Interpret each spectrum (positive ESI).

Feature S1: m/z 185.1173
strong (>30%): 83.0857 [C6H11+] 97.1013 [C7H13+ (C3H4O3 lost)] 107.0856 [C8H11+ (C2H6O3 lost)] 125.0962 [C8H13O+ (C2H4O2 lost)]
medium (5-30%): 79.0545 [C6H7+] 81.0701 [C6H9+] 93.0700 [C7H9+ (C3H8O3 lost)] 135.0805 [C9H11O+ (CH6O2 lost)]
weak (<5%): 83.0493 [C5H7O+] 84.9599 91.0543 109.1011 111.0805 [C7H11O+ (C3H6O2 lost)] 117.0701
Interpretation: Composition C10H17O3+; not identified further. Estimated probability 1.00. It comes off at 555 s.

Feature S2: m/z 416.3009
strong (>30%): 99.0441 [C5H7O2+] 416.3012 [C22H42NO6+ precursor]
medium (5-30%): 172.1333 [C9H18NO2+] 200.1281 [C10H18NO3+] 300.1809 [C15H26NO5+] 367.1767 371.2548
weak (<5%): 81.0700 85.0284 93.0697 95.0857 107.0857 109.0647 111.0439 119.0855 121.1012 133.1013 145.1012 154.1225 173.0961 247.1330 275.1279 289.1442 307.1542 321.1703 335.1492 349.1631 357.2285
Interpretation: Composition C22H42NO6+; not identified further. Estimated probability 0.97. It comes off at 558 s.

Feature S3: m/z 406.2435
strong (>30%): 83.0857 [C6H11+] 95.0856 [C7H11+] 107.0856 [C8H11+] 111.0442 [C6H7O2+] 115.0755 [C6H11O2+] 129.0548 [C6H9O3+] 133.1012 [C10H13+] 143.0703 [C7H11O3+] 161.0811 [C7H13O4+] 201.1117 [C10H17O4+] 212.2371 [C14H30N+] 357.1699 370.2076 389.1967
medium (5-30%): 81.0701 [C6H9+] 93.0700 [C7H9+] 101.0598 [C5H9O2+] 105.0700 [C8H9+] 131.0856 [C10H11+] 135.0804 [C9H11O+] 149.0959 [C10H13O+] 151.1118 [C10H15O+] 161.0962 [C11H13O+] 191.1066 [C12H15O2+] 311.1646 329.1754 343.1896 371.1860
Interpretation: Composition C19H36NO8+; not identified further. Estimated probability 0.99. It comes off at 550 s.

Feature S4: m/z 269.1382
strong (>30%): 195.1016 [C11H15O3+ (C3H6O2 lost)] 237.1123 [C13H17O4+ (CH4O lost)]
medium (5-30%): 107.0856 [C8H11+] 121.1012 [C9H13+] 135.0804 139.1118 149.0962 [C10H13O+] 167.1067 [C10H15O2+] 177.0910 [C11H13O2+ (C3H8O3 lost)] 191.1068 [C12H15O2+ (C2H6O3 lost)] 205.0859 209.1171 [C12H17O3+ (C2H4O2 lost)] 269.1375 [C14H21O5+ precursor]
weak (<5%): 81.0701 [C6H9+] 93.0701 [C7H9+] 95.0855 [C7H11+] 109.0649 [C7H9O+] 109.1012 [C8H13+] 111.0442 [C6H7O2+] 115.0390 119.0855 [C9H11+] 123.0806 [C8H11O+] 131.0857 [C10H11+] 133.1013 [C10H13+] 159.0808 163.0755 [C10H11O2+] 163.1117 167.0706 [C9H11O3+]
Interpretation: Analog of Methyl jasmonate (CCC=CCC1C(=O)CCC1CC(=O)OC); mass difference +43.9898, +CO2. Likely C14H20O5, observed as [M+H]+. Treat the relationship as a lead only. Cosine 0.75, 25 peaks. It comes off at 542 s.

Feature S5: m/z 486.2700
strong (>30%): 87.0441 [C4H7O2+] 145.0496 [C6H9O4+] 177.1274 [C12H17O+] 207.1017 [C12H15O3+] 263.1640 [C16H23O3+]
medium (5-30%): 89.0597 [C4H9O2+] 99.0441 [C5H7O2+] 121.0648 [C8H9O+] 133.0860 [C6H13O3+] 163.0754 [C10H11O2+] 219.1381 [C14H19O2+] 233.1018 [C10H17O6+] 395.1700
weak (<5%): 189.0910 [C12H13O2+] 313.1644 447.3469
Interpretation: C24H40NO9+; most likely C24H36O9 as [M+NH4]+. No structure assigned. Likely class: Benzene and substituted derivatives. Estimated probability 0.95. It comes off at 562 s.
Chance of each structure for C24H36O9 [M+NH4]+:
Cc1cc(CCC(=O)OCCOCCOCCOC(=O)CCC(=O)O)cc(C(C)(C)C)c1O (in silico), p=17%
not listed, p=83%

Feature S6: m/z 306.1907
strong (>30%): 129.0910 [C7H13O2+] 143.0703 [C7H11O3+] 161.0810 [C7H13O4+]
medium (5-30%): 97.0648 [C6H9O+] 111.0441 [C6H7O2+] 111.1169 [C8H15+] 115.0754 [C6H11O2+] 129.0548 [C6H9O3+] 151.0754 [C9H11O2+] 165.0912 [C10H13O2+] 275.1491 [C13H23O6+ (CH5N lost)]
weak (<5%): 83.0494 95.0856 99.0441 107.0854 109.1013 119.0854 [C9H11+] 123.0802 129.1274 133.1013 137.0964 166.0987 183.1019 185.1322 193.0863 197.1169 225.1118 257.1389
Interpretation: C14H28NO6+; most likely C14H24O6 as [M+NH4]+. No structure assigned. Estimated probability 0.98. It comes off at 538 s.
Chance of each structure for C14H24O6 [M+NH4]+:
6-O-(6-methoxy-6-oxohexyl) 1-O-methyl hexanedioate, COC(=O)CCCCCOC(=O)CCCCC(=O)OC, p=12%
not listed, p=88%

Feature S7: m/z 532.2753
strong (>30%): 159.0653 [C7H11O4+] 223.1331 [C13H19O3+] 251.1278 [C14H19O4+]
medium (5-30%): 99.0441 [C5H7O2+] 125.0598 [C7H9O2+] 141.0546 [C7H9O3+] 167.0703 [C9H11O3+] 295.1537 [C16H23O5+]
weak (<5%): 97.0285 115.0390 [C5H7O3+] 123.0441 230.2481 447.3462
Interpretation: Best ion formula, uncertain: C25H42NO11+. Estimated probability 0.63. It comes off at 561 s.

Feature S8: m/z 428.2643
strong (>30%): 229.1226 [C15H17O2+]
medium (5-30%): 99.0441 [C5H7O2+] 173.0598 [C11H9O2+] 301.1428 333.1694 [C19H25O5+ (C3H13NO2 lost)] 347.1490 361.1644 379.1752
weak (<5%): 93.0701 95.0858 109.0649 119.0856 121.1011 131.0860 181.1221 217.0863 217.1234 241.1233 245.1177 259.1328 269.1166 273.1485 315.1594 319.1543 329.1380 351.1834 393.1892 411.2025
Interpretation: Composition C22H38NO7+; not identified further. Estimated probability 0.92. It comes off at 541 s.

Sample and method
Source given for the study: environmental samples
Acquired on: Q Exactive
Run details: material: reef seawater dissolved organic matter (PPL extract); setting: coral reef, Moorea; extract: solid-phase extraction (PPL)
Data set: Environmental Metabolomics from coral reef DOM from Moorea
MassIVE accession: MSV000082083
